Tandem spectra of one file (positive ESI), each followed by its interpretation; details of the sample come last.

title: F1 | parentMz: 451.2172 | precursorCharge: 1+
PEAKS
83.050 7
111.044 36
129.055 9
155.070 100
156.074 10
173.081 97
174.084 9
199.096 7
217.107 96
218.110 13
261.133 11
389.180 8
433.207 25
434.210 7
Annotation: C20H35O11+; most likely C20H34O11 as [M+H]+. No structure assigned. Likely class: Carboxylic acids and derivatives. Confidence 1.00. RT 205 s.
Structure candidates for C20H34O11 [M+H]+, most likely first: O=C(O)CCCCC(=O)OCCOCCOC(=O)CCCCC(=O)OCCOCCO (in silico): 8%; O=C(CCCCC(=O)OCCOCCOC(=O)CCCCC(=O)OCCO)OCCO (in silico): 6%; something else: 86%

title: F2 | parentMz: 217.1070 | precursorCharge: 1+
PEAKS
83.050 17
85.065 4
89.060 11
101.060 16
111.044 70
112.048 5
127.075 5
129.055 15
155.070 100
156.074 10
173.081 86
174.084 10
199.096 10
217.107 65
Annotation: Assigned ions: 199.096 C10H15O4+, 129.055 C6H9O3+, 111.044 C6H7O2+, 101.060 C5H9O2+, 89.060 C4H9O2+, 83.050 C5H7O+. Composition C10H17O5+; not identified further. Confidence 0.99. RT 188 s.

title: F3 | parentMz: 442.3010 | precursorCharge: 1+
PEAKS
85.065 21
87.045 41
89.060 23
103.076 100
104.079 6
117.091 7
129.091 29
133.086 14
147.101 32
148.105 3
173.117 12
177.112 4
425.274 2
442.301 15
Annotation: C20H44NO9+; most likely C20H40O9 as [M+NH4]+. No structure assigned. Likely class: Organooxygen compounds. Confidence 0.92. RT 200 s.
Structure candidates for C20H40O9 [M+NH4]+, most likely first: C=CCOCCOCCOCCOCCOCCOCCOCCOCCOC: 44%; COCCOCCOCCOCCOCCOCCOCCC(=O)OC(C)(C)C: 4%; C=C(C)OCCOCCOCCOCCOCCOCCOCCOCCOC (in silico): 3%; something else: 49%

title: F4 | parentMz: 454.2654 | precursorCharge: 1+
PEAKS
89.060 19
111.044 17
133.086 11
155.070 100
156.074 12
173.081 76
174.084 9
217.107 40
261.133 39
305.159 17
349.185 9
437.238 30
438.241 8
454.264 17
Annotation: Main product ions: 261.133 C12H21O6+, 217.107 C10H17O5+. C20H40NO10+; most likely C20H36O10 as [M+NH4]+. No structure assigned. Likely class: Carboxylic acids and derivatives. Confidence 0.99. RT 205 s.
Structure candidates for C20H36O10 [M+NH4]+, most likely first: O=C1CCCCC(=O)OCCOCCOCCOCCOCCOCCOCCO1 (in silico): 15%; something else: 85%

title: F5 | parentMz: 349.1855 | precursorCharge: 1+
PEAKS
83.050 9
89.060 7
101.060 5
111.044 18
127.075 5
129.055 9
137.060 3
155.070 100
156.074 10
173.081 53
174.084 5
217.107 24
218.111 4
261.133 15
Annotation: C16H29O8+; most likely C16H28O8 as [M+H]+. No structure assigned. Confidence 0.91. RT 191 s.

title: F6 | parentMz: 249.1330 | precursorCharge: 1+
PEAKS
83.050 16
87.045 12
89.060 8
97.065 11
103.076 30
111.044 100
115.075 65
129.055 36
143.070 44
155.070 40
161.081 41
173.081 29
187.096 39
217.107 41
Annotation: C11H21O6+; most likely C11H20O6 as [M+H]+. No structure assigned. Confidence 0.98. RT 172 s.
Structure candidates for C11H20O6 [M+H]+, most likely first: 6-O-[2-(2-hydroxyethoxy)ethyl] 1-O-methyl hexanedioate, COC(=O)CCCCC(=O)OCCOCCO (in silico): 13%; O=C(O)CCCCCC(=O)OCCOCCO (in silico): 4%; something else: 83%

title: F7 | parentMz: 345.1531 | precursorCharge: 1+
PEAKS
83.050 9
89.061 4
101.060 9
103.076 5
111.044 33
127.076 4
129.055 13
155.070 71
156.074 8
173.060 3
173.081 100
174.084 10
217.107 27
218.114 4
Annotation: Composition C14H26NaO8+; not identified further. Likely class: Fatty Acyls. Another ion of the same compound would help confirm this. Confidence 0.95. RT 204 s.

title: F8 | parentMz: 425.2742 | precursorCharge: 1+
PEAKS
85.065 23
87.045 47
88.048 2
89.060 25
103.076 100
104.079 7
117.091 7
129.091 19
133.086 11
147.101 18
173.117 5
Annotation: C20H41O9+; most likely C20H40O9 as [M+H]+. No structure assigned. Likely class: Organooxygen compounds. Confidence 0.93. RT 200 s.
Structure candidates for C20H40O9 [M+H]+, most likely first: C=CCOCCOCCOCCOCCOCCOCCOCCOCCOC: 47%; C=C(C)OCCOCCOCCOCCOCCOCCOCCOCCOC (in silico): 3%; something else: 50%

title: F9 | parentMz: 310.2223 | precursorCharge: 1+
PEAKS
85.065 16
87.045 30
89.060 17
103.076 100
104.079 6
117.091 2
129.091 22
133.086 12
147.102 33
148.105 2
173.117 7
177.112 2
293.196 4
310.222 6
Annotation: C14H32NO6+; most likely C14H28O6 as [M+NH4]+. No structure assigned. Likely class: Organooxygen compounds. Confidence 0.99. RT 184 s.
Structure candidates for C14H28O6 [M+NH4]+, most likely first: C=CCOCCOCCOCCOCCOCCOC: 44%; something else: 56%

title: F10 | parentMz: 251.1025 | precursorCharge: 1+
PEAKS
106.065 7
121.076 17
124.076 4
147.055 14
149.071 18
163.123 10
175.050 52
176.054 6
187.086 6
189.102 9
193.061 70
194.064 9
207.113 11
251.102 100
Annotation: C12H15N2O4+; most likely C12H14N2O4 as [M+H]+. No structure assigned. Confidence 1.00. RT 205 s.

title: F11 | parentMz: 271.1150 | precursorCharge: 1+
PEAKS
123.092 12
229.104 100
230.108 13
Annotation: C11H20NaO6+; most likely C11H20O6 as [M+Na]+. No structure assigned. Another ion of the same compound would help confirm this. Confidence 0.93. RT 173 s.

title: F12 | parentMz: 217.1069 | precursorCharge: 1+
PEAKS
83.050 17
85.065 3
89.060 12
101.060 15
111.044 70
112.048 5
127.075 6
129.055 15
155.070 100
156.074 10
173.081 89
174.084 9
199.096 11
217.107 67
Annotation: Fragments: 199.096 C10H15O4+, 129.055 C6H9O3+, 111.044 C6H7O2+, 101.060 C5H9O2+, 89.060 C4H9O2+, 83.050 C5H7O+. Composition C10H17O5+; not identified further. Confidence 0.99. RT 182 s.

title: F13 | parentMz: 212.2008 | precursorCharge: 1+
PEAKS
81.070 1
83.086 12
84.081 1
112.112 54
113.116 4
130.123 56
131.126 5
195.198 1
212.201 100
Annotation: Peaks explained: 130.123 C7H16NO+, 112.112 C7H14N+, 83.086 C6H11+. C13H26NO+; most likely C13H25NO as [M+H]+. No structure assigned. Confidence 0.98. RT 173 s.
Structure candidates for C13H25NO [M+H]+, most likely first: N-cyclohexyl-N-methylcyclohexanamine oxide, C[N+]([O-])(C1CCCCC1)C1CCCCC1 (in silico): 9%; 2-[cyclohexyl(methyl)amino]cyclohexan-1-ol, CN(C1CCCCC1)C1CCCCC1O: 7%; something else: 84%

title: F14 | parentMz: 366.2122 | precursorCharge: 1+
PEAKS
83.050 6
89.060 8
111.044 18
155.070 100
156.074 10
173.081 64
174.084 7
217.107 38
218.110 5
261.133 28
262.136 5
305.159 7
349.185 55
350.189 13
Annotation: C16H32NO8+; most likely C16H28O8 as [M+NH4]+. No structure assigned. Confidence 0.99. RT 186 s.

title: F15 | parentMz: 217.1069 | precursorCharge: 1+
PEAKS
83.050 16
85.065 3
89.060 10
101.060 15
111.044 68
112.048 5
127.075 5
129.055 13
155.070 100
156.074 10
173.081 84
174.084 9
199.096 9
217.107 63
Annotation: Fragments: 199.096 C10H15O4+, 129.055 C6H9O3+, 111.044 C6H7O2+, 101.060 C5H9O2+, 89.060 C4H9O2+, 83.050 C5H7O+. Composition C10H17O5+; not identified further. Confidence 0.99. RT 176 s.

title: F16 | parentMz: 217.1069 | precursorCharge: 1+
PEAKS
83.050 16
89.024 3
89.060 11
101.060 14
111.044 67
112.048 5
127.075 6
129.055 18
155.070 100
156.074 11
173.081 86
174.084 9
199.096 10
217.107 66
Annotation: Peaks explained: 129.055 C6H9O3+, 111.044 C6H7O2+. Composition C10H17O5+; not identified further. Possibly formed in the source. Confidence 0.99. RT 205 s.

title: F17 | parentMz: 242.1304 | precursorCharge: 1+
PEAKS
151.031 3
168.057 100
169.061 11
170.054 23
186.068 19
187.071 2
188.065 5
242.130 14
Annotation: Best structure, with high confidence: threo-Dihydrobupropion, CC(NC(C)(C)C)C(O)c1cccc(Cl)c1 (C13H20ClNO, [M+H]+). Likely class: Benzene and substituted derivatives. Confidence 0.96. RT 180 s.
Structure candidates for C13H20ClNO [M+H]+, most likely first: threo-Dihydrobupropion, CC(NC(C)(C)C)C(O)c1cccc(Cl)c1: 96%; something else: 4%

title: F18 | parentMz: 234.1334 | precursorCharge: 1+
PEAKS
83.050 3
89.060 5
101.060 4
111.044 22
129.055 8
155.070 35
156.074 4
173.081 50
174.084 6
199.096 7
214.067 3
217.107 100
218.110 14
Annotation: Composition C10H20NO5+; not identified further. Confidence 1.00. RT 172 s.

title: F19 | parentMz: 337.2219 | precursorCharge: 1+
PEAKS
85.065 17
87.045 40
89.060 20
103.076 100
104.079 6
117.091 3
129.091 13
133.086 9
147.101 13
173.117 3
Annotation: C16H33O7+; most likely C16H32O7 as [M+H]+. No structure assigned. Likely class: Organooxygen compounds. Confidence 0.96. RT 188 s.
Structure candidates for C16H32O7 [M+H]+, most likely first: C=CCOCCOCCOCCOCCOCCOCCOC: 45%; something else: 55%

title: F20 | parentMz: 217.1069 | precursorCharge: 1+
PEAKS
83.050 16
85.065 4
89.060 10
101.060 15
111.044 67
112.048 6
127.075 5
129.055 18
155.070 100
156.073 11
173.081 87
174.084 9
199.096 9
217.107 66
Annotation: Fragment formulas: 129.055 C6H9O3+, 111.044 C6H7O2+, 101.060 C5H9O2+, 83.050 C5H7O+. Composition C10H17O5+; not identified further. Confidence 0.99. RT 193 s.

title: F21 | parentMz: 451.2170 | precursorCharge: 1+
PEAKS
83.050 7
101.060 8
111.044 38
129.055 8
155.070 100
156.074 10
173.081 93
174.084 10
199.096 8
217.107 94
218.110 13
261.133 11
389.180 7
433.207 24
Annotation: Peaks explained: 217.107 C10H17O5+, 111.044 C6H7O2+. C20H35O11+; most likely C20H34O11 as [M+H]+. No structure assigned. Likely class: Carboxylic acids and derivatives. Confidence 1.00. RT 200 s.
Structure candidates for C20H34O11 [M+H]+, most likely first: O=C(O)CCCCC(=O)OCCOCCOC(=O)CCCCC(=O)OCCOCCO (in silico): 8%; O=C(CCCCC(=O)OCCOCCOC(=O)CCCCC(=O)OCCO)OCCO (in silico): 6%; something else: 86%

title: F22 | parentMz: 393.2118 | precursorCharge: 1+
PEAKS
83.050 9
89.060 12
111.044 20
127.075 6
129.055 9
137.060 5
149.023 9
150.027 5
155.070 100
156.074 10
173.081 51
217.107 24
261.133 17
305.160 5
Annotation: Peaks explained: 261.133 C12H21O6+, 217.107 C10H17O5+, 149.023 C8H5O3+, 129.055 C6H9O3+, 111.044 C6H7O2+, 89.060 C4H9O2+. C18H33O9+; most likely C18H32O9 as [M+H]+. No structure assigned. Confidence 0.90. RT 199 s.

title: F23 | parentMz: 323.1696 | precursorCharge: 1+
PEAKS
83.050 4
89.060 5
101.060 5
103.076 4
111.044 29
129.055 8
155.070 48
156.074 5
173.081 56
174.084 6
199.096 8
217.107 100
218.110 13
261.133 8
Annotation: Composition C14H27O8+; not identified further. Likely class: Fatty Acyls. Confidence 0.98. RT 202 s.

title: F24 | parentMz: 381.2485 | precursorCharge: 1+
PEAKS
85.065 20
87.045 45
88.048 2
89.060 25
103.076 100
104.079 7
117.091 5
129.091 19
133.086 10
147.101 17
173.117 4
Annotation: Peaks explained: 103.076 C5H11O2+, 87.045 C4H7O2+. C18H37O8+; most likely C18H36O8 as [M+H]+. No structure assigned. Likely class: Organooxygen compounds. Confidence 0.97. RT 200 s.
Structure candidates for C18H36O8 [M+H]+, most likely first: C=CCOCCOCCOCCOCCOCCOCCOCCOC: 43%; C=C(C)OCCOCCOCCOCCOCCOCCOCCOC (in silico): 3%; something else: 54%

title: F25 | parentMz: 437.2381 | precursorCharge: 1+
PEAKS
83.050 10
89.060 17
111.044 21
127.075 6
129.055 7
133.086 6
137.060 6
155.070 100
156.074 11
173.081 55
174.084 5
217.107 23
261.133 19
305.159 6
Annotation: Assigned ions: 261.133 C12H21O6+, 217.107 C10H17O5+, 129.055 C6H9O3+, 111.044 C6H7O2+, 89.060 C4H9O2+, 83.050 C5H7O+. C20H37O10+; most likely C20H36O10 as [M+H]+. No structure assigned. Confidence 0.92. RT 204 s.
Structure candidates for C20H36O10 [M+H]+, most likely first: O=C1CCCCC(=O)OCCOCCOCCOCCOCCOCCOCCO1 (in silico): 14%; something else: 86%

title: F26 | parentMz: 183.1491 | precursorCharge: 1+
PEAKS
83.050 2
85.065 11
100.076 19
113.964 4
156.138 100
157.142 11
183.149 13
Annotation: C10H19N2O+; most likely C10H18N2O as [M+H]+. No structure assigned. Confidence 0.99. RT 180 s.

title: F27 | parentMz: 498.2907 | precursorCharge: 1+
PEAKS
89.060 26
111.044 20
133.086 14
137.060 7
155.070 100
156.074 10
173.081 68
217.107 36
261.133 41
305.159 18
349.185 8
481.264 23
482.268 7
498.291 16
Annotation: C22H44NO11+; most likely C22H40O11 as [M+NH4]+. No structure assigned. Likely class: Carboxylic acids and derivatives. Confidence 0.92. RT 204 s.

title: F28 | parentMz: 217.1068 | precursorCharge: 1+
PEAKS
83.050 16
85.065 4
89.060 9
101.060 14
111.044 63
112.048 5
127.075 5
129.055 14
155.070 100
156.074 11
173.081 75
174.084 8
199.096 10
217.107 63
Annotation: Peaks explained: 129.055 C6H9O3+, 111.044 C6H7O2+, 83.050 C5H7O+. Composition C10H17O5+; not identified further. Possibly formed in the source. Confidence 0.99. RT 199 s.

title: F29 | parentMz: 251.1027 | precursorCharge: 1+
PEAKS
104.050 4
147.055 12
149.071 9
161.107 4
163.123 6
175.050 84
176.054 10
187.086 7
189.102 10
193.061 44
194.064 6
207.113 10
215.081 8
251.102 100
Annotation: C12H15N2O4+; most likely C12H14N2O4 as [M+H]+. No structure assigned. Confidence 0.98. RT 195 s.

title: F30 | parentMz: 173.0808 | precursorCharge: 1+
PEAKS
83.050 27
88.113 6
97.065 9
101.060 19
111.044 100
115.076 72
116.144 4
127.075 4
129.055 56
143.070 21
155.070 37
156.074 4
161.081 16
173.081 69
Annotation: Peaks explained: 115.076 C6H11O2+, 111.044 C6H7O2+. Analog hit: mesifurane | COC1=C(C)OC(C)C1=O | [M+H]+ | delta +30.0106 | +CH2O. That gives C8H12O4 ([M+H]+). The scaffold is a hypothesis. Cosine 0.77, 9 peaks. RT 183 s.

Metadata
Sample origin: Homo sapiens
Acquired on: Q Exactive
Preparation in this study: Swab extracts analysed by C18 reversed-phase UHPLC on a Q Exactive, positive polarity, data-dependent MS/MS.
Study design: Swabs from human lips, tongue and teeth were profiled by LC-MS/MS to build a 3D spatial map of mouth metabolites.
Method: C18 RP-UHPLC, Q Exactive, positive mode
Material: mouth swab
Data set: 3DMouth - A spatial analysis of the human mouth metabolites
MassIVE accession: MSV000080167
